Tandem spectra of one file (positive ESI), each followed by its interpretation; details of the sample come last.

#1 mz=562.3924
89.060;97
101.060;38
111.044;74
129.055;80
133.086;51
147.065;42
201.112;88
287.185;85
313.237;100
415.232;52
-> Ion C29H56NO9+, likely [M+NH4]+ of C29H52O9; structure open. tR 5.7 min.
Assigned peaks: 89.060: C4H9O2+ | 101.060: C5H9O2+ | 111.044: C6H7O2+ | 129.055: C6H9O3+ | 133.086: C6H13O3+ | 147.065: C6H11O4+ | 201.112: C10H17O4+ | 287.185: C15H27O5+ | 313.237: C18H33O4+

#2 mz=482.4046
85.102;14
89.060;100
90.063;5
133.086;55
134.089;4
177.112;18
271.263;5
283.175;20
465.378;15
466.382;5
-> Ion C25H56NO7+, likely [M+NH4]+ of C25H52O7; structure open. Likely class: Organooxygen compounds. tR 5.7 min.
Chance of each structure for C25H52O7 [M+NH4]+: CCCCCCCCCCCCCOCCOCCOCCOCCOCCOCCO (30%) | CC(C)CCCCCCCCCCOCCOCCOCCOCCOCCOCCO (12%) | not listed (58%)
Assigned peaks: 85.102: C6H13+ | 283.175: C12H27O7+ | 465.378: C25H53O7+ loss of NH3

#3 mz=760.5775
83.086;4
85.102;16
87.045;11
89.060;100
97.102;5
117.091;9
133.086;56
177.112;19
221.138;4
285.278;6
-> Ion C38H82NO13+, likely [M+NH4]+ of C38H78O13; structure open. Likely class: Organooxygen compounds. tR 5.7 min.
Chance of each structure for C38H78O13 [M+NH4]+: CCCCCCCCCCCCCCOCCOCCOCCOCCOCCOCCOCCOCCOCCOCCOCCOCCO (30%) | not listed (70%)
Assigned peaks: 83.086: C6H11+ | 85.102: C6H13+ | 87.045: C4H7O2+ | 89.060: C4H9O2+ | 97.102: C7H13+ | 117.091: C6H13O2+ | 133.086: C6H13O3+ | 177.112: C8H17O4+ | 285.278: C18H37O2+

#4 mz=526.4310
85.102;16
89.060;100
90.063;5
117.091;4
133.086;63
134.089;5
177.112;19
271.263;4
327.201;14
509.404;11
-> Ion C27H60NO8+, likely [M+NH4]+ of C27H56O8; structure open. Likely class: Organooxygen compounds. tR 5.6 min.
Chance of each structure for C27H56O8 [M+NH4]+: CCCCCCCCCCCCCOCCOCCOCCOCCOCCOCCOCCO (19%) | CCCCCCCCCCCC(C)OCCOCCOCCOCCOCCOCCOCCO (in silico) (10%) | not listed (71%)
Assigned peaks: 85.102: C6H13+ | 271.263: C17H35O2+ | 327.201: C14H31O8+ | 509.404: C27H57O8+ loss of NH3

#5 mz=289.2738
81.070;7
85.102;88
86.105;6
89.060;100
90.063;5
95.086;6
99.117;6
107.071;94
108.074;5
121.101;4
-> Ion C17H37O3+, likely [M+H]+ of C17H36O3; structure open. tR 5.6 min.
Chance of each structure for C17H36O3 [M+H]+: 2-(2-tridecoxyethoxy)ethanol, CCCCCCCCCCCCCOCCOCCO (10%) | not listed (90%)
Assigned peaks: 81.070: C6H9+ | 85.102: C6H13+ | 95.086: C7H11+ | 99.117: C7H15+ | 107.071: C4H11O3+ | 121.101: C9H13+

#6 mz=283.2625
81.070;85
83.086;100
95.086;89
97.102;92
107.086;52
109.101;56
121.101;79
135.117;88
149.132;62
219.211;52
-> The ion is C18H35O2+. tR 5.6 min.
Assigned peaks: 81.070: C6H9+ | 83.086: C6H11+ | 95.086: C7H11+ | 97.102: C7H13+ | 107.086: C8H11+ | 109.101: C8H13+ | 121.101: C9H13+ | 135.117: C10H15+ | 149.132: C11H17+ | 219.211: C16H27+ loss of C2H8O2

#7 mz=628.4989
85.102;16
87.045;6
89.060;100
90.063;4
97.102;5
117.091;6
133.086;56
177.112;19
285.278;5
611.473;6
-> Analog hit: Polidocanol | CCCCCCCCCCCCOCCOCCOCCOCCOCCOCCOCCOCCOCCO | [M+NH4]+ | delta +28.0313 | +C2H4. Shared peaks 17, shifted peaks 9. Formula C32H66O10, [M+NH4]+. Suggests C2H4 more (chain two carbons longer, or two methyls). The link is tentative. tR 5.7 min.
Assigned peaks: 85.102: C6H13+ | 87.045: C4H7O2+ | 89.060: C4H9O2+ | 97.102: C7H13+ | 117.091: C6H13O2+ | 133.086: C6H13O3+ | 177.112: C8H17O4+ | 285.278: C18H37O2+ | 611.473: C32H67O10+ loss of NH3

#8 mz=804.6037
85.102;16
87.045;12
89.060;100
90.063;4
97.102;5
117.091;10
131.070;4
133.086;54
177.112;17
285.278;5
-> Ion C40H86NO14+, likely [M+NH4]+ of C40H82O14; structure open. Likely class: Organooxygen compounds. tR 5.7 min.
Chance of each structure for C40H82O14 [M+NH4]+: CCCCCCCCCCCCCCOCCOCCOCCOCCOCCOCCOCCOCCOCCOCCOCCOCCOCCO (49%) | not listed (51%)
Assigned peaks: 85.102: C6H13+ | 87.045: C4H7O2+ | 89.060: C4H9O2+ | 97.102: C7H13+ | 117.091: C6H13O2+ | 131.070: C6H11O3+ | 133.086: C6H13O3+ | 177.112: C8H17O4+ | 285.278: C18H37O2+

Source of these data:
Species: Homo sapiens
Acquired on: Q Exactive
Preparation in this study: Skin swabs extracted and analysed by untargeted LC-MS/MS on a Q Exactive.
This injection: material: skin swab
Project: MS Person Group 2
Tags: Human skin, metabolomics, meta-metabolimcs
